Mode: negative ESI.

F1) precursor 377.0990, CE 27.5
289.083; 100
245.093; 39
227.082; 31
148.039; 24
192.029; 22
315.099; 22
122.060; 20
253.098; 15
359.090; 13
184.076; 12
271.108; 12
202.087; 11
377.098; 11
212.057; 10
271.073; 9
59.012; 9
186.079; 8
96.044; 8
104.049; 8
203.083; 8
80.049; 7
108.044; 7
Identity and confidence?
Likely formula C17H18N2O8 ([M-H]-, ion C17H17N2O8-).
Assigned peaks: 186.079 C8H12NO4- | 202.087 C12H12NO2- | 203.083 C11H11N2O2- | 212.057 C9H10NO5- | 245.093 C13H13N2O3- | 253.098 C15H13N2O2- | 271.073 C14H11N2O4- | 289.083 C14H13N2O5- | 315.099 C16H15N2O5- | 359.090 C17H15N2O7- | 377.098 C17H17N2O8- (precursor)

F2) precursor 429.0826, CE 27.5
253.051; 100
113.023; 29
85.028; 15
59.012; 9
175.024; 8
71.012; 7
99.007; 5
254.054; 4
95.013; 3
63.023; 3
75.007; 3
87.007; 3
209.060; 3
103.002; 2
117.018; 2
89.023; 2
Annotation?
3,4,5-trihydroxy-6-(5-hydroxy-4-oxo-2-phenylchromen-7-yl)oxyoxane-2-carboxylic acid, C21H18O10, [M-H]-, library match (level 2). SMILES O=C(O)C1OC(Oc2cc(O)c3c(=O)cc(-c4ccccc4)oc3c2)C(O)C(O)C1O Ambiguous: Chrysophanol glucuronide (Cc1cc(O)c2c(c1)C(=O)c1cccc(OC3OC(C(=O)O)C(O)C(O)C3O)c1C2=O) fits too. Compound class: Phenylpropanoids and polyketides / Flavonoids.
Assigned peaks: 253.051 C15H9O4-

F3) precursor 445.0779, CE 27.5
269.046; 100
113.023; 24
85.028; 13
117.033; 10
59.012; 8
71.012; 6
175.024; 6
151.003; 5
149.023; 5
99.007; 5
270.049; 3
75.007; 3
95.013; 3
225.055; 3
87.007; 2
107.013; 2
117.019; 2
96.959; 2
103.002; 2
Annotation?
apigenin-7-O-glucuronide, C21H18O11, [M-H]-, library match (level 2). SMILES O=C(O)C1OC(Oc2cc(O)c3c(=O)cc(-c4ccc(O)cc4)oc3c2)C(O)C(O)C1O No standard was run, so an isomer is possible. Belongs to Phenylpropanoids and polyketides > Flavonoids.
Assigned peaks: 269.046 C15H9O5-

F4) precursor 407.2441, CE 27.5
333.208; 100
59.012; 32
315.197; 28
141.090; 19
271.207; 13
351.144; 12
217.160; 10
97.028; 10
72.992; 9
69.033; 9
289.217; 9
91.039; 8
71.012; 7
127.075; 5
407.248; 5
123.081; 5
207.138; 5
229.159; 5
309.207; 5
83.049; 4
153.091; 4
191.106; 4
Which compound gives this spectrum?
The ion is C23H35O6-.
Assigned peaks: 217.160 C15H21O- | 271.207 C19H27O- | 289.217 C19H29O2- | 315.197 C20H27O3- | 333.208 C20H29O4- | 407.248 C23H35O6- (precursor)

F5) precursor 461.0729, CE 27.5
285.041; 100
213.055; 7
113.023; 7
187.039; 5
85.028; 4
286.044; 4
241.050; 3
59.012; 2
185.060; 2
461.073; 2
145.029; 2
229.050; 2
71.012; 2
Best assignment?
C21H18O12, seen as [M-H]-. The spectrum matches Kaempferol 3-glucuronide, c1(-c2oc3cc(O)cc(O)c3c(=O)c2OC2OC(C(=O)O)C(O)C(O)C2O)ccc(O)cc1 (MSI level 2). Could also be Luteolin 7-glucuronide (O=C(O)C1OC(Oc2cc(O)c3c(=O)cc(-c4ccc(O)c(O)c4)oc3c2)C(O)C(O)C1O). Class: Phenylpropanoids and polyketides / Flavonoids.
Assigned peaks: 229.050 C13H9O4- | 285.041 C15H9O6- | 461.073 C21H17O12- (precursor)

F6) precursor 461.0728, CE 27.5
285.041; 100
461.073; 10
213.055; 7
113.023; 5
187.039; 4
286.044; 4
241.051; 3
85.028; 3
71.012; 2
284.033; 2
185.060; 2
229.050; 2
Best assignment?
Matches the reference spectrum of Kaempferol 3-glucuronide. Formula C21H18O12, ion [M-H]-, structure O=C(O)C1OC(Oc2c(-c3ccc(O)cc3)oc3cc(O)cc(O)c3c2=O)C(O)C(O)C1O. Alternative with the same formula: Scutellarein-7-glucuronide (O=C(O)C1OC(Oc2cc3oc(-c4ccc(O)cc4)cc(=O)c3c(O)c2O)C(O)C(O)C1O). Class: Phenylpropanoids and polyketides / Flavonoids.
Assigned peaks: 229.050 C13H9O4- | 285.041 C15H9O6- | 461.073 C21H17O12- (precursor)

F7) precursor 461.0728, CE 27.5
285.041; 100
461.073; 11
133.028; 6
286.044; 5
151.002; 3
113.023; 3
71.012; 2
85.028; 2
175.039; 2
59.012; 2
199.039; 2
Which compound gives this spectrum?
Luteolin 7-glucuronide, C21H18O12, [M-H]-, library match (level 2). SMILES O=C(O)C1OC(Oc2cc(O)c3c(=O)cc(-c4ccc(O)c(O)c4)oc3c2)C(O)C(O)C1O Ambiguous: Luteolin 3'-o-glucuronide (O=C(O)C1OC(Oc2cc(-c3cc(=O)c4c(O)cc(O)cc4o3)ccc2O)C(O)C(O)C1O) fits too. (Phenylpropanoids and polyketides > Flavonoids).
Assigned peaks: 285.041 C15H9O6- | 461.073 C21H17O12- (precursor)

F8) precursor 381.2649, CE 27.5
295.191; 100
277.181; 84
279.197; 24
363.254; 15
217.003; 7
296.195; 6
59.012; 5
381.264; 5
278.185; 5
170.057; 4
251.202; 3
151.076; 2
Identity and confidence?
Likely formula C22H38O5 ([M-H]-, ion C22H37O5-). Likely class: Fatty Acyls.
Assigned peaks: 277.181 C17H25O3- | 279.197 C17H27O3- | 295.191 C17H27O4- | 363.254 C22H35O4- | 381.264 C22H37O5- (precursor)

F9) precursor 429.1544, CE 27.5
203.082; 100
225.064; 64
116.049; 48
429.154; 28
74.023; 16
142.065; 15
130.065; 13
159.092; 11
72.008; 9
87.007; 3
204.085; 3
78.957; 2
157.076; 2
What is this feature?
[2M+Na-2H]-, C11H12N2O2, NC(Cc1c[nH]c2ccccc12)C(=O)O, Tryptophan [level 2]. Class: Organoheterocyclic compounds > Indoles and derivatives.
Assigned peaks: 116.049 C6H7NNa- | 130.065 C7H9NNa- | 142.065 C8H9NNa- | 159.092 C8H12N2Na- | 429.154 C22H22N4NaO4- (precursor)

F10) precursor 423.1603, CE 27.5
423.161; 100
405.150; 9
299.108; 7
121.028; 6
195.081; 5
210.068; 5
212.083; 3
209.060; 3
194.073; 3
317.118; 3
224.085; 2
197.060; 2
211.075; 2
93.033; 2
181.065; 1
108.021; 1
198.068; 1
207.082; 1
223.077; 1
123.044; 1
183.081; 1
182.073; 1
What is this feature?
The ion is C28H23O4-.
Assigned peaks: 181.065 C13H9O- | 183.081 C13H11O- | 198.068 C13H10O2-• | 207.082 C15H11O- | 210.068 C14H10O2-• | 223.077 C15H11O2- | 224.085 C15H12O2-• | 299.108 C21H15O2- | 317.118 C21H17O3- | 405.150 C28H21O3- | 423.161 C28H23O4- (precursor)

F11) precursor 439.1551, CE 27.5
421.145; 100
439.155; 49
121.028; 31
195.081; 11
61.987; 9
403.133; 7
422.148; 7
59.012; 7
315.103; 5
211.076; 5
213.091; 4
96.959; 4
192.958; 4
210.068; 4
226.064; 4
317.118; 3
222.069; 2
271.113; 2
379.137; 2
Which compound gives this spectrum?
Likely formula C28H24O5 ([M-H]-, ion C28H23O5-).
Assigned peaks: 211.076 C14H11O2- | 315.103 C21H15O3- | 421.145 C28H21O4- | 439.155 C28H23O5- (precursor)

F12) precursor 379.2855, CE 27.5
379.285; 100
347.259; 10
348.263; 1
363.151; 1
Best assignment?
Likely formula C23H40O4 ([M-H]-, ion C23H39O4-).
Candidates for C23H40O4 [M-H]-, with the chance of each: CCCCCCCCCCCCCCCCC1(O)C=CC(=O)C1C(=O)OC 0.13 | CCCCC1C(=O)C(C)=C(C)C1(O)CCCCCCCCCCC(=O)OC 0.05 | other 0.82
Assigned peaks: 347.259 C22H35O3- | 379.285 C23H39O4- (precursor)

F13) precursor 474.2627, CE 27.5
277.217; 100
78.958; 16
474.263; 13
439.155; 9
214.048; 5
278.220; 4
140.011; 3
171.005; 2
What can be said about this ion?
Lipid: LPE 18:3 (C23H42NO7P, [M-H]-). The chain is known only by its carbons and double bonds.
Assigned peaks: 214.048 C5H13NO6P- | 277.217 C18H29O2- | 474.263 C23H41NO7P- (precursor)

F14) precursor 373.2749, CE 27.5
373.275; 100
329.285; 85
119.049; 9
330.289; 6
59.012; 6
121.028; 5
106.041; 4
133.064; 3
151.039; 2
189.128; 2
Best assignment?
Level 2: Ginkgolic acid ii | C24H38O3 | [M-H]- | C(CCCCCC=CCCCCCC)CCCc1cccc(O)c1C(=O)O Chain isomers are possible. Belongs to Benzenoids / Benzene and substituted derivatives.
Assigned peaks: 329.285 C23H37O- | 373.275 C24H37O3- (precursor)

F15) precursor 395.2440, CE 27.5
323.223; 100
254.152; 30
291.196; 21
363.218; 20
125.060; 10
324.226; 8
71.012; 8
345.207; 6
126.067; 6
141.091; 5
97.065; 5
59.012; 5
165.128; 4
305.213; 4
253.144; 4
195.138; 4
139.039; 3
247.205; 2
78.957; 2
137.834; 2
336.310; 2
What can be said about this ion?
The ion is C22H35O6-.
Assigned peaks: 254.152 C14H22O4-• | 305.213 C19H29O3- | 323.223 C19H31O4- | 345.207 C21H29O4- | 363.218 C21H31O5-

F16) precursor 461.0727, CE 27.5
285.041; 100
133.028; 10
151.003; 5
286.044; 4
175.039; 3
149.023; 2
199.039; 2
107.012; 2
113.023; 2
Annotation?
[M-H]- of Luteolin 7-glucuronide (C21H18O12); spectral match. O=C(O)C1OC(Oc2cc(O)c3c(=O)cc(-c4ccc(O)c(O)c4)oc3c2)C(O)C(O)C1O The isomer Luteolin 3'-o-glucuronide (O=C(O)C1OC(Oc2cc(-c3cc(=O)c4c(O)cc(O)cc4o3)ccc2O)C(O)C(O)C1O) fits about as well. (Flavonoids).
Assigned peaks: 285.041 C15H9O6-

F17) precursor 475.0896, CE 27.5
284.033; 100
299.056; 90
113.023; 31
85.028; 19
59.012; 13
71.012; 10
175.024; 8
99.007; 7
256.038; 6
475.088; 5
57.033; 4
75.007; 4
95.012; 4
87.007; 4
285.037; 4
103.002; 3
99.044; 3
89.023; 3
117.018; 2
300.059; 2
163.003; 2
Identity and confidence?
6-O-Methylscutellarin, C22H20O12, [M-H]-, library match (level 2). SMILES COc1c(OC2OC(C(=O)O)C(O)C(O)C2O)cc2oc(-c3ccc(O)cc3)cc(=O)c2c1O The spectrum does not separate it from COc1c(OC2OC(C(=O)O)C(O)C(O)C2O)cc2oc(-c3ccccc3O)cc(=O)c2c1O. Belongs to Phenylpropanoids and polyketides > Flavonoids.
Assigned peaks: 284.033 C15H8O6-• | 299.056 C16H11O6- | 475.088 C22H19O12- (precursor)

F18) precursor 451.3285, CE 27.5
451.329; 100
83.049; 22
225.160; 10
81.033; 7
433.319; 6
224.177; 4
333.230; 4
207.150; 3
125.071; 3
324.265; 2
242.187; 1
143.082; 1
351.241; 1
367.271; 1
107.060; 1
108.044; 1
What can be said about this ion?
The ion is C24H43N4O4-. Likely class: Lactams.
Assigned peaks: 81.033 C3H3N3-• | 224.177 C12H22N3O- | 225.160 C12H21N2O2- | 333.230 C18H29N4O2- | 351.241 C18H31N4O3- | 433.319 C24H41N4O3- | 451.329 C24H43N4O4- (precursor)

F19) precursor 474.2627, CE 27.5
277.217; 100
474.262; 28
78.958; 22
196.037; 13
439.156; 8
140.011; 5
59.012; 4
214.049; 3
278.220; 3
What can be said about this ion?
Level 3: LPE 18:3 | C23H42NO7P | [M-H]-. Double-bond position and branching are not determined.
Assigned peaks: 277.217 C18H29O2- | 474.262 C23H41NO7P- (precursor)

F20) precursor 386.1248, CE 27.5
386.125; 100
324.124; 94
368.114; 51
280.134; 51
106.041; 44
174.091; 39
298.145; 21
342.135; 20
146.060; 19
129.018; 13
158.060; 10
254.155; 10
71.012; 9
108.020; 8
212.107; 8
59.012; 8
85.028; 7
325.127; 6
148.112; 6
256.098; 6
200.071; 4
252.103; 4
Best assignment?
The ion is C20H20NO7-.
Assigned peaks: 252.103 C16H14NO2- | 254.155 C17H20NO- | 256.098 C15H14NO3- | 280.134 C18H18NO2- | 298.145 C18H20NO3- | 324.124 C19H18NO4- | 342.135 C19H20NO5- | 368.114 C20H18NO6- | 386.125 C20H20NO7- (precursor)

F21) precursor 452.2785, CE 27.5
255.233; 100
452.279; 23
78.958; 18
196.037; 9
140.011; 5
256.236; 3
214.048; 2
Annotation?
Fragments are those of a lysophosphatidylethanolamine. Mass fits LPE 16:0, C21H44NO7P, as [M-H]-.
Assigned peaks: 255.233 C16H31O2- | 452.279 C21H43NO7P- (precursor)

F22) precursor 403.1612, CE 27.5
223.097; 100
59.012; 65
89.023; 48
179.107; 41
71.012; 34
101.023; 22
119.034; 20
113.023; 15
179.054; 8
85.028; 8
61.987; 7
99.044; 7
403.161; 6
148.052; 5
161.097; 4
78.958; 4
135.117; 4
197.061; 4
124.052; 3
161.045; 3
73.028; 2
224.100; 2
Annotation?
Level 4: C20H25FN4O2S | [M-H]-.
Assigned peaks: 113.023 C3H3N3O2-• | 119.034 C5H8FS- | 148.052 C7H6N3O- | 161.097 C11H13O- | 179.054 C10H11OS- | 179.107 C9H13N3O-• | 223.097 C13H16FS- | 403.161 C20H24FN4O2S- (precursor)

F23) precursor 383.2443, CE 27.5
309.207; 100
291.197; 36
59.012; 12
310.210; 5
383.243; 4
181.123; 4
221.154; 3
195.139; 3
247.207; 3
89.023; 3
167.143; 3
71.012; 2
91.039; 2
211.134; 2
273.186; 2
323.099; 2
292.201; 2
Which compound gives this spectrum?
The ion is C21H35O6-. Likely class: Fatty Acyls.
Assigned peaks: 291.197 C18H27O3- | 309.207 C18H29O4- | 383.243 C21H35O6- (precursor)

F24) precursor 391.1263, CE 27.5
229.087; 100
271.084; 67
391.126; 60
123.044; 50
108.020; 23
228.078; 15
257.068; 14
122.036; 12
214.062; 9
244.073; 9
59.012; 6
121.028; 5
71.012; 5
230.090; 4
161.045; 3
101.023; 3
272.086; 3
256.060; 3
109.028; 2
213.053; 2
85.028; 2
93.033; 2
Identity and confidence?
Likely formula C17H20N4O7 ([M-H]-, ion C17H19N4O7-). Likely class: Pteridines and derivatives.
Candidates for C17H20N4O7 [M-H]-, with the chance of each: Cc1cc2nc3c(=O)[nH]c(=O)nc-3n(CC(O)C(O)C(O)CO)c2cc1CO 0.30 | COc1cc2c(cc1C)nc1c(=O)[nH]c(=O)nc-1n2CC(O)C(O)C(O)CO 0.05 | Cc1cc2c(cc1CO)nc1c(=O)[nH]c(=O)nc-1n2CC(O)C(O)C(O)CO (in silico) 0.05 | other 0.60
Assigned peaks: 108.020 C4H2N3O- | 122.036 C5H4N3O- | 123.044 C5H5N3O-• | 214.062 C11H8N3O2- | 228.078 C12H10N3O2- | 229.087 C14H13O3- | 244.073 C12H10N3O3- | 391.126 C17H19N4O7- (precursor)

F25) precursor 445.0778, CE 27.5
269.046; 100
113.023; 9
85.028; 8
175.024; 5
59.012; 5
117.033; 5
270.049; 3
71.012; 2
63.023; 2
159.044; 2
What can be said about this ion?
[M-H]- of baicalin (C21H18O11); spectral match. O=C(O)C1OC(Oc2cc3oc(-c4ccccc4)cc(=O)c3c(O)c2O)C(O)C(O)C1O The isomer apigenin-7-O-glucuronide (O=C(O)C1OC(Oc2cc(O)c3c(=O)cc(-c4ccc(O)cc4)oc3c2)C(O)C(O)C1O) fits about as well. Class: Phenylpropanoids and polyketides / Flavonoids.
Assigned peaks: 269.046 C15H9O5-

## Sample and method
Species named by the depositors: Marchantia polymorpha
Mass spectrometer: Q Exactive
Dataset: Reference metabolome of Marchantia polymorpha, several tissues, redundant spectra removed
